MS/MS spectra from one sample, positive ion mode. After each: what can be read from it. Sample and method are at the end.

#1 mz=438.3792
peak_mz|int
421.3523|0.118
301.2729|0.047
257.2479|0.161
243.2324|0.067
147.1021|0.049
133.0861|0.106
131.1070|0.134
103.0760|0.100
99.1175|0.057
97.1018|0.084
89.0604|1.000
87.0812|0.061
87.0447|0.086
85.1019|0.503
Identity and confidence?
Main product ions: 131.1070 C7H15O2+, 103.0760 C5H11O2+, 85.1019 C6H13+. Likely formula C23H48O6 ([M+NH4]+, ion C23H52NO6+). Class: Organooxygen compounds. It comes off at 303 s.

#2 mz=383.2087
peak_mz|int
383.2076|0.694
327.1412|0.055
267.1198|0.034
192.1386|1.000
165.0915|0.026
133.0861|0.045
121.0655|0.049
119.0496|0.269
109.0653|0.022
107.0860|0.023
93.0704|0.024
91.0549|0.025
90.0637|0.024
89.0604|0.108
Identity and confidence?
Not annotated. It comes off at 51 s.

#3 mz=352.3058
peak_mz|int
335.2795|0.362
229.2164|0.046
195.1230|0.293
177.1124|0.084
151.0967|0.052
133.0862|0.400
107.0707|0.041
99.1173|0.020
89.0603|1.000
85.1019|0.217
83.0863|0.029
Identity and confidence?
Fragment formulas: 335.2795 C18H39O5+, 195.1230 C8H19O5+, 151.0967 C6H15O4+, 85.1019 C6H13+. Likely formula C18H38O5 ([M+NH4]+, ion C18H42NO5+). Class: Organooxygen compounds. It comes off at 56 s.
Candidates for C18H38O5 [M+NH4]+, with the chance of each: 0.37 2-[2-[2-(2-decoxyethoxy)ethoxy]ethoxy]ethanol, CCCCCCCCCCOCCOCCOCCOCCO; 0.05 2-[2-[2-[2-(8-methylnonoxy)ethoxy]ethoxy]ethoxy]ethanol, CC(C)CCCCCCCOCCOCCOCCOCCO; 0.58 other

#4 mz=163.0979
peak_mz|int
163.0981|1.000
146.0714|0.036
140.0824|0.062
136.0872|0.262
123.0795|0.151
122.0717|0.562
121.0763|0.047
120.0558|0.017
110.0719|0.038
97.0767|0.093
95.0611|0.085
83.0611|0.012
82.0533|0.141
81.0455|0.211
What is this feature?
Fragment formulas: 136.0872 C7H10N3+, 122.0717 C6H8N3+, 121.0763 C7H9N2+, 97.0767 C5H9N2+, 95.0611 C5H7N2+, 81.0455 C4H5N2+. The ion is C8H11N4+. It comes off at 37 s.

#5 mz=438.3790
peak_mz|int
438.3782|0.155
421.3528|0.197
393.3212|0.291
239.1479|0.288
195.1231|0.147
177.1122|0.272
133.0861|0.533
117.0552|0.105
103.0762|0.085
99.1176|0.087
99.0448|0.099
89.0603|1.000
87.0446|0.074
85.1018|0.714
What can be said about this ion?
Peaks explained: 421.3528 C23H49O6+, 195.1231 C8H19O5+, 117.0552 C5H9O3+, 85.1018 C6H13+. Likely formula C23H48O6 ([M+NH4]+, ion C23H52NO6+). Class: Organooxygen compounds. It comes off at 60 s.
Candidates for C23H48O6 [M+NH4]+, with the chance of each: 0.30 2-[2-[2-[2-(2-tridecoxyethoxy)ethoxy]ethoxy]ethoxy]ethanol, CCCCCCCCCCCCCOCCOCCOCCOCCOCCO; 0.70 other

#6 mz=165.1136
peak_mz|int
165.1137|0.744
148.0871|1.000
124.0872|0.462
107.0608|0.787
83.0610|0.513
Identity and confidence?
The ion is C8H13N4+. It comes off at 529 s.

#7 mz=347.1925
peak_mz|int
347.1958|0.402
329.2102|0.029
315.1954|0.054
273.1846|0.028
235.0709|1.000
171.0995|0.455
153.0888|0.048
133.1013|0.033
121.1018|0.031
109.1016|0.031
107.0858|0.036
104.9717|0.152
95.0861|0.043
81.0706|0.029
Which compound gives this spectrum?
Unknown. It comes off at 52 s.

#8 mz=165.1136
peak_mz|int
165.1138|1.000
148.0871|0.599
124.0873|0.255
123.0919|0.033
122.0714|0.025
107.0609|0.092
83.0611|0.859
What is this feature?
Assigned ions: 148.0871 C8H10N3+, 124.0873 C6H10N3+, 107.0609 C6H7N2+, 83.0611 C4H7N2+. The ion is C8H13N4+. It comes off at 25 s.

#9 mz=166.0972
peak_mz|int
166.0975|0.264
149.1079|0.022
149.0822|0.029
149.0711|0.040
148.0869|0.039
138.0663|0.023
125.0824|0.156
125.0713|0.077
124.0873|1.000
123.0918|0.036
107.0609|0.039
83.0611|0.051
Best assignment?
Fragment formulas: 149.0711 C8H9N2O+, 125.0713 C6H9N2O+, 124.0873 C6H10N3+, 83.0611 C4H7N2+. Likely formula C8H11N3O ([M+H]+, ion C8H12N3O+). It comes off at 653 s.
Candidates for C8H11N3O [M+H]+, with the chance of each: 0.09 N-(2,5-dimethylpyrimidin-4-yl)acetamide, CC(=O)Nc1nc(C)ncc1C (in silico); 0.04 CC(=O)Nc1cnc(C)nc1C (in silico); 0.04 CC(=O)Nc1nc(C)cnc1C (in silico); 0.83 other

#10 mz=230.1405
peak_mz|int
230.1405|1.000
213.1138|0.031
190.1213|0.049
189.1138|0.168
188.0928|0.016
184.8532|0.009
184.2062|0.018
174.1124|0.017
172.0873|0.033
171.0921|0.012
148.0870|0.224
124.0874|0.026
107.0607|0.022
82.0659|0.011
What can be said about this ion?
Peaks explained: 213.1138 C12H13N4+, 189.1138 C10H13N4+, 172.0873 C10H10N3+, 148.0870 C8H10N3+, 124.0874 C6H10N3+, 107.0607 C6H7N2+. The ion is C12H16N5+. Class: Diazines. It comes off at 25 s.

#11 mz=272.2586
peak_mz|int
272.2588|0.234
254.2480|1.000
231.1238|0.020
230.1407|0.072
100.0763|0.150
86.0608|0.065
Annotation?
Fragments: 254.2480 C16H32NO+, 100.0763 C5H10NO+. Likely formula C16H33NO2 ([M+H]+, ion C16H34NO2+). It comes off at 24 s.
Candidates for C16H33NO2 [M+H]+, with the chance of each: 0.11 CCCCCCCCCCCCN1CCOC(O)C1 (in silico); 0.89 other

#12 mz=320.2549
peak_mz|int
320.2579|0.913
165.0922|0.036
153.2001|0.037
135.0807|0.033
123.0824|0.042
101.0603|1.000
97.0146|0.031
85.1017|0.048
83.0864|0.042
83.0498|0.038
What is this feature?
No confident match or formula. It comes off at 55 s.

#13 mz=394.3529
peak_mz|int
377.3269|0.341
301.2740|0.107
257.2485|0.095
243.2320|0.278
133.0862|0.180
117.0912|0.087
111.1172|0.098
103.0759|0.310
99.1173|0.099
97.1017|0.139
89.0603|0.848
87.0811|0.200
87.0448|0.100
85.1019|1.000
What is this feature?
Assigned ions: 377.3269 C21H45O5+, 85.1019 C6H13+. Likely formula C21H44O5 ([M+NH4]+, ion C21H48NO5+). Class: Organooxygen compounds. It comes off at 309 s.
Candidates for C21H44O5 [M+NH4]+, with the chance of each: 0.27 2-[2-[2-(2-tridecoxyethoxy)ethoxy]ethoxy]ethanol, CCCCCCCCCCCCCOCCOCCOCCOCCO; 0.04 CCCCCCCCCCCCOCCCOCCOCCOCCO (in silico); 0.69 other

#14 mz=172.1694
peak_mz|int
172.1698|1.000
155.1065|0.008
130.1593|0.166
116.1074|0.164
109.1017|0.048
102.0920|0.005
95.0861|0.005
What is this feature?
Assigned ions: 130.1593 C8H20N+, 116.1074 C6H14NO+, 109.1017 C8H13+. Likely formula C10H21NO ([M+H]+, ion C10H22NO+). It comes off at 49 s.

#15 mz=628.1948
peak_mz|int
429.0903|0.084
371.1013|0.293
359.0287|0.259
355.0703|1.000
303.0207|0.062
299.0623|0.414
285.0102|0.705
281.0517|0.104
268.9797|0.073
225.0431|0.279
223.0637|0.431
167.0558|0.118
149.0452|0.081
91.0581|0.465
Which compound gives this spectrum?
Not annotated. It comes off at 596 s.

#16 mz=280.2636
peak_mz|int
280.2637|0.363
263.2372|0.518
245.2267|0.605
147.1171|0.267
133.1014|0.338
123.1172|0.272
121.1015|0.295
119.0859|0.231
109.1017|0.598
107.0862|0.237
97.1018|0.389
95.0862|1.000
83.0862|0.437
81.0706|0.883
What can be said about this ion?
Fragment formulas: 245.2267 C18H29+, 109.1017 C8H13+, 95.0862 C7H11+, 81.0706 C6H9+. The ion is C18H34NO+. Class: Fatty Acyls. It comes off at 57 s.

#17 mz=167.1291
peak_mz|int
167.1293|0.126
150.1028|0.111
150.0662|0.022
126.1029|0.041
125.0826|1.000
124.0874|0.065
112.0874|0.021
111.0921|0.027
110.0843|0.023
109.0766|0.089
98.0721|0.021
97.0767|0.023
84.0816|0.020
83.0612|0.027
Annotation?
Main product ions: 150.1028 C8H12N3+, 125.0826 C5H9N4+, 124.0874 C6H10N3+, 109.0766 C6H9N2+. The ion is C8H15N4+. It comes off at 655 s.

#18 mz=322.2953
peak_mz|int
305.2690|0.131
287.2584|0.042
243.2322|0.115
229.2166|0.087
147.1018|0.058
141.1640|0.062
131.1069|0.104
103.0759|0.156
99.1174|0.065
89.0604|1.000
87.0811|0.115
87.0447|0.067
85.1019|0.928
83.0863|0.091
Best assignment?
Main product ions: 305.2690 C17H37O4+, 103.0759 C5H11O2+, 87.0811 C5H11O+, 85.1019 C6H13+. Likely formula C17H36O4 ([M+NH4]+, ion C17H40NO4+). Class: Organooxygen compounds. It comes off at 59 s.
Candidates for C17H36O4 [M+NH4]+, with the chance of each: 0.16 CCCCCCCCCCOCCOCCOCC(C)O (in silico); 0.84 other

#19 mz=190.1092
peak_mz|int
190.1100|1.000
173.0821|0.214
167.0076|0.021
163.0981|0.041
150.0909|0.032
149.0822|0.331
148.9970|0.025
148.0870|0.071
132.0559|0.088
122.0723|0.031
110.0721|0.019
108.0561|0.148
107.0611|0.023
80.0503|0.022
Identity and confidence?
The ion is C9H12N5+. It comes off at 29 s.

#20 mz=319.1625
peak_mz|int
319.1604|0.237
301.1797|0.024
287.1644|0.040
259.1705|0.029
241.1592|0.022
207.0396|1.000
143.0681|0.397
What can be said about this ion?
Not annotated. It comes off at 48 s.

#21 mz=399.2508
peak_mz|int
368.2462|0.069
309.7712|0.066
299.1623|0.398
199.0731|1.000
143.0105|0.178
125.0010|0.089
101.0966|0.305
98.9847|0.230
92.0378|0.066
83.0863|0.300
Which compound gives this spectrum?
Peaks explained: 299.1623 C12H28O6P+, 199.0731 C6H16O5P+. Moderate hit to Tri(butoxyethyl)phosphate, O(CCOCCCC)P(=O)(OCCOCCCC)OCCOCCCC; C18H39O7P as [M+H]+. The formula is firmer than the structure. Class: Organic phosphoric acids and derivatives. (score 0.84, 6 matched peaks). It comes off at 382 s.

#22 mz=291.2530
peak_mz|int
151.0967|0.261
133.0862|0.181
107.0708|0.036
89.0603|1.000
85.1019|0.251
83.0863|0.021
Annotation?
Assigned ions: 151.0967 C6H15O4+, 85.1019 C6H13+. The ion is C16H35O4+. Class: Organooxygen compounds. It comes off at 56 s.

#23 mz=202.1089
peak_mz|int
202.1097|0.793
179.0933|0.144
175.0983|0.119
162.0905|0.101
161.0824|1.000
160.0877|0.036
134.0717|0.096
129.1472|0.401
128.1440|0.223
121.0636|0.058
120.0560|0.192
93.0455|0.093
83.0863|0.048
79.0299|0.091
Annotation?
The ion is C10H12N5+. It comes off at 33 s.

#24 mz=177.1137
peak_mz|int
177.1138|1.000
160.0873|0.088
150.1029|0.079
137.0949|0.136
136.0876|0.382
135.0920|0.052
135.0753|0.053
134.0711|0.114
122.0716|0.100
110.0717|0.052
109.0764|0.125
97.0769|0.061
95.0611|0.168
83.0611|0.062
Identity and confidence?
Fragment formulas: 136.0876 C7H10N3+, 134.0711 C7H8N3+, 109.0764 C6H9N2+, 95.0611 C5H7N2+. The ion is C9H13N4+. It comes off at 34 s.

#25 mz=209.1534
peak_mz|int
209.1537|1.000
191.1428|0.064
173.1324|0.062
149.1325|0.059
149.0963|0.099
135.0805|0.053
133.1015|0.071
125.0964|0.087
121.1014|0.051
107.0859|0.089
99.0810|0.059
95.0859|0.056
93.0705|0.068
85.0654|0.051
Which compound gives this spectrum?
Peaks explained: 149.0963 C10H13O+, 133.1015 C10H13+, 125.0964 C8H13O+, 107.0859 C8H11+. The ion is C13H21O2+. It comes off at 52 s.

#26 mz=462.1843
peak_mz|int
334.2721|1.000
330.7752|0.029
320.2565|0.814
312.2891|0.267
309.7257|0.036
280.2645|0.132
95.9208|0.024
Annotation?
No confident match or formula. It comes off at 322 s.

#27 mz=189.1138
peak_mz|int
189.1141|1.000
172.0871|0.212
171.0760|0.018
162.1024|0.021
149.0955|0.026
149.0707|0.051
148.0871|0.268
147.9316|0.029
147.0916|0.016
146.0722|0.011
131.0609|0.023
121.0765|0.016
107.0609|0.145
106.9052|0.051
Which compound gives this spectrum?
The ion is C10H13N4+. Possibly formed in the source. It comes off at 29 s.

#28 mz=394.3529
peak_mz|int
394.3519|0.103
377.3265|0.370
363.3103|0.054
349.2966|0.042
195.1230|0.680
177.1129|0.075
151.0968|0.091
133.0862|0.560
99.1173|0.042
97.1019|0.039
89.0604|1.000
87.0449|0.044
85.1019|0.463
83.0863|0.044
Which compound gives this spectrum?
Fragments: 377.3265 C21H45O5+, 195.1230 C8H19O5+, 151.0968 C6H15O4+, 85.1019 C6H13+. Likely formula C21H44O5 ([M+NH4]+, ion C21H48NO5+). Class: Organooxygen compounds. It comes off at 63 s.
Candidates for C21H44O5 [M+NH4]+, with the chance of each: 0.22 2-[2-[2-(2-tridecoxyethoxy)ethoxy]ethoxy]ethanol, CCCCCCCCCCCCCOCCOCCOCCOCCO; 0.11 2-[2-[2-[2-(11-methyldodecoxy)ethoxy]ethoxy]ethoxy]ethanol, CC(C)CCCCCCCCCCOCCOCCOCCOCCO; 0.03 CCCCCCCCCC(C)CCOCCOCCOCCOCCO (in silico); 0.64 other

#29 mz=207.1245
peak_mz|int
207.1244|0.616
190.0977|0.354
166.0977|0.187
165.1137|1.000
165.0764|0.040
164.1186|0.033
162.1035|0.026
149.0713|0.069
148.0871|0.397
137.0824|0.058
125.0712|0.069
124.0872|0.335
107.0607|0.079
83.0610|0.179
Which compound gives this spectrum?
Main product ions: 165.1137 C8H13N4+, 148.0871 C8H10N3+. The ion is C10H15N4O+. It comes off at 27 s.

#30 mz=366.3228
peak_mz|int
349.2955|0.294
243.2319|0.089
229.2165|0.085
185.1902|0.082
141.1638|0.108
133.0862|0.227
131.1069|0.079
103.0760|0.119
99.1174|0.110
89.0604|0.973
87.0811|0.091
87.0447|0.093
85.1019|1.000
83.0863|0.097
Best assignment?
Peaks explained: 349.2955 C19H41O5+, 103.0760 C5H11O2+, 99.1174 C7H15+, 85.1019 C6H13+. Likely formula C19H40O5 ([M+NH4]+, ion C19H44NO5+). Class: Organooxygen compounds. It comes off at 66 s.

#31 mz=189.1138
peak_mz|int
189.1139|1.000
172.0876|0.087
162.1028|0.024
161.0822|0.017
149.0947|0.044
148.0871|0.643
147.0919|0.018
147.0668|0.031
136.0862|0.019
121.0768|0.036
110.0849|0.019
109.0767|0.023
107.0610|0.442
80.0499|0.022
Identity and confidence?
Peaks explained: 172.0876 C10H10N3+, 148.0871 C8H10N3+, 107.0610 C6H7N2+. The ion is C10H13N4+. It comes off at 654 s.

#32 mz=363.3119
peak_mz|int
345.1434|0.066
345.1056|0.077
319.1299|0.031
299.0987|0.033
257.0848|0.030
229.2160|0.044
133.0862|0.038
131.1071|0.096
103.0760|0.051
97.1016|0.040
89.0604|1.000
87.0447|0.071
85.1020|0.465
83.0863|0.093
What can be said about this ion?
Likely formula C20H42O5 ([M+H]+, ion C20H43O5+). Class: Organooxygen compounds. It comes off at 68 s.

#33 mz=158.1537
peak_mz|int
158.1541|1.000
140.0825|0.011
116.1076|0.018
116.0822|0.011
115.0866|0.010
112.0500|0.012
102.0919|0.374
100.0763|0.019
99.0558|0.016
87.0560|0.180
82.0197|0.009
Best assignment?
Fragment formulas: 116.1076 C6H14NO+, 102.0919 C5H12NO+, 100.0763 C5H10NO+. Likely formula C9H19NO ([M+H]+, ion C9H20NO+). It comes off at 636 s.

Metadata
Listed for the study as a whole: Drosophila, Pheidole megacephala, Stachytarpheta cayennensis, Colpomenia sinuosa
Instrument: Q Exactive
Sample: material: seawater dissolved organic matter; method: C18 reverse phase, positive mode, Q Exactive; latitude and longitude as deposited: 21.62 N, 158.01 W; extract: methanol (100%)
Title: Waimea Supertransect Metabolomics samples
